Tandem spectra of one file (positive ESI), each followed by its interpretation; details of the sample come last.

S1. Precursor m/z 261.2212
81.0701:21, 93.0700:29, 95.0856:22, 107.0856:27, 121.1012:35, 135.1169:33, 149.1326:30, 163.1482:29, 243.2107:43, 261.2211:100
Ion formula C18H29O+; adduct and structure open. Likely class: Fatty Acyls. RT = 4.8 min.
Assigned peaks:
261.2211: C18H29O+ precursor
243.2107: C18H27+ (H2O lost)
163.1482: C12H19+ (C6H10O lost)
149.1326: C11H17+
135.1169: C10H15+
107.0856: C8H11+
95.0856: C7H11+
93.0700: C7H9+
81.0701: C6H9+

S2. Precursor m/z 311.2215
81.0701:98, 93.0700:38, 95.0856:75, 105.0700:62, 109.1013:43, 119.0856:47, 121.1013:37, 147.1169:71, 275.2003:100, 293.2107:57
Ion formula C18H31O4+; adduct and structure open. RT = 4.9 min.
Assigned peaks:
293.2107: C18H29O3+ (H2O lost)
275.2003: C18H27O2+ (2 H2O lost)
147.1169: C11H15+
119.0856: C9H11+
109.1013: C8H13+
105.0700: C8H9+
95.0856: C7H11+
93.0700: C7H9+
81.0701: C6H9+

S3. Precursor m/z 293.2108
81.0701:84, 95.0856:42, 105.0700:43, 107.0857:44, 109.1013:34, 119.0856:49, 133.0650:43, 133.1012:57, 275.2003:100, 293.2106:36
Ion formula C18H29O3+; adduct and structure open. Likely class: Fatty Acyls. RT = 4.8 min.
Assigned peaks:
293.2106: C18H29O3+ precursor
275.2003: C18H27O2+ (H2O lost)
133.1012: C10H13+
133.0650: C9H9O+
119.0856: C9H11+
109.1013: C8H13+
107.0857: C8H11+
105.0700: C8H9+
95.0856: C7H11+
81.0701: C6H9+

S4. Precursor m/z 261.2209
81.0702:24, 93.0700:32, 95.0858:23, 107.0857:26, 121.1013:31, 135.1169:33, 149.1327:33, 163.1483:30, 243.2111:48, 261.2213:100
Ion formula C18H29O+; adduct and structure open. Likely class: Fatty Acyls. RT = 4.9 min.
Assigned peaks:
261.2213: C18H29O+ precursor
243.2111: C18H27+ (H2O lost)
163.1483: C12H19+ (C6H10O lost)
149.1327: C11H17+
135.1169: C10H15+
107.0857: C8H11+
95.0858: C7H11+
93.0700: C7H9+
81.0702: C6H9+

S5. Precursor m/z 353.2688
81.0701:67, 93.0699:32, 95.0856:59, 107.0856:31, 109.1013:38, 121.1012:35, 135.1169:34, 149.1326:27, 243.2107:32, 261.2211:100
Ion formula C21H37O4+; adduct and structure open. Likely class: Fatty Acyls. RT = 4.8 min.
Assigned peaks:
261.2211: C18H29O+ (C3H8O3 lost)
243.2107: C18H27+
149.1326: C11H17+
135.1169: C10H15+
109.1013: C8H13+
107.0856: C8H11+
95.0856: C7H11+
93.0699: C7H9+
81.0701: C6H9+

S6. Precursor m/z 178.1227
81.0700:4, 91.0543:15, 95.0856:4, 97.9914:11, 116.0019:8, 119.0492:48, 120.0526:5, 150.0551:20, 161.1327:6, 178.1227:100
Ion formula C11H16NO+; adduct and structure open. RT = 4.7 min.
Assigned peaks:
178.1227: C11H16NO+ precursor
119.0492: C8H7O+ (C3H9N lost)
95.0856: C7H11+ (C4H5NO lost)
91.0543: C7H7+ (C4H9NO lost)
81.0700: C6H9+ (C5H7NO lost)

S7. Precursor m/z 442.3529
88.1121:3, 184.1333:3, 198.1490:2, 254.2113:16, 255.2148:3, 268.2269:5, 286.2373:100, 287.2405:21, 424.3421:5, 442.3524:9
Tentative composition C25H48NO5+. RT = 4.7 min.
Assigned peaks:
442.3524: C25H48NO5+ precursor
424.3421: C25H46NO4+ (H2O lost)
286.2373: C16H32NO3+
268.2269: C16H30NO2+
254.2113: C15H28NO2+

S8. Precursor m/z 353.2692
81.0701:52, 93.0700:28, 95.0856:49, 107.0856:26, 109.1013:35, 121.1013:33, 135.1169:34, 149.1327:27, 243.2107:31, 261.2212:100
Ion formula C21H37O4+; adduct and structure open. Likely class: Fatty Acyls. RT = 4.9 min.
Assigned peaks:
261.2212: C18H29O+ (C3H8O3 lost)
243.2107: C18H27+
149.1327: C11H17+
135.1169: C10H15+
109.1013: C8H13+
107.0856: C8H11+
95.0856: C7H11+
93.0700: C7H9+
81.0701: C6H9+

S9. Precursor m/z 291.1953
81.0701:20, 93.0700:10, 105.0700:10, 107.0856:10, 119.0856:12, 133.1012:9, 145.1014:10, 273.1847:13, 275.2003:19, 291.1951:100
Level 3: related to the [M+H-H2O]+ ion of FA 18:4+1O, CCC=CCC1C(=O)C=CC1CCCCCCCC(=O)O, with +O (+15.9949 Da). That gives C18H27O3+. Suggests an extra oxygen (hydroxylated or oxidized form). The scaffold is a hypothesis. RT = 4.9 min.
Assigned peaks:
291.1951: C18H27O3+ precursor
273.1847: C18H25O2+ (H2O lost)
145.1014: C11H13+
133.1012: C10H13+
119.0856: C9H11+
107.0856: C8H11+
105.0700: C8H9+
93.0700: C7H9+
81.0701: C6H9+

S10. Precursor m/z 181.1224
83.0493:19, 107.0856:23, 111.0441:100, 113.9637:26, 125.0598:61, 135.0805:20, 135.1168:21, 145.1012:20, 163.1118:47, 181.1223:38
Ion formula C11H17O2+; adduct and structure open. RT = 4.9 min.
Assigned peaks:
181.1223: C11H17O2+ precursor
163.1118: C11H15O+ (H2O lost)
145.1012: C11H13+ (2 H2O lost)
135.1168: C10H15+ (CH2O2 lost)
135.0805: C9H11O+ (C2H6O lost)
125.0598: C7H9O2+ (C4H8 lost)
111.0441: C6H7O2+ (C5H10 lost)
107.0856: C8H11+ (C3H6O2 lost)
83.0493: C5H7O+ (C6H10O lost)

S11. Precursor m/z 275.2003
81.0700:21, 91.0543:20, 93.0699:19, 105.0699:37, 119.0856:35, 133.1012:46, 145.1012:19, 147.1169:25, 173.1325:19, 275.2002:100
Ion formula C18H27O2+; adduct and structure open. Likely class: Fatty Acyls. RT = 4.7 min.
Assigned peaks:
275.2002: C18H27O2+ precursor
173.1325: C13H17+
147.1169: C11H15+
145.1012: C11H13+
133.1012: C10H13+
119.0856: C9H11+
105.0699: C8H9+
93.0699: C7H9+
91.0543: C7H7+
81.0700: C6H9+

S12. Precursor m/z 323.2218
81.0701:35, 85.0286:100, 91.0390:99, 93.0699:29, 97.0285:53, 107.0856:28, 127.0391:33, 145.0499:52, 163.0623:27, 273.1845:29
Formula only (level 4): ion C19H31O4+; adduct uncertain. RT = 4.8 min.
Assigned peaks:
273.1845: C18H25O2+ (CH6O2 lost)
145.0499: C6H9O4+
127.0391: C6H7O3+
107.0856: C8H11+
97.0285: C5H5O2+
93.0699: C7H9+
91.0390: C3H7O3+
85.0286: C4H5O2+
81.0701: C6H9+

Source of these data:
Organism: Zea mays
MS platform: Q-Exactive
Preparation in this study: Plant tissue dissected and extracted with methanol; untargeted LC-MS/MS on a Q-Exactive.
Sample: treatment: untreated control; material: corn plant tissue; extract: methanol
Data set: Corn-Bacillus Interaction V
MassIVE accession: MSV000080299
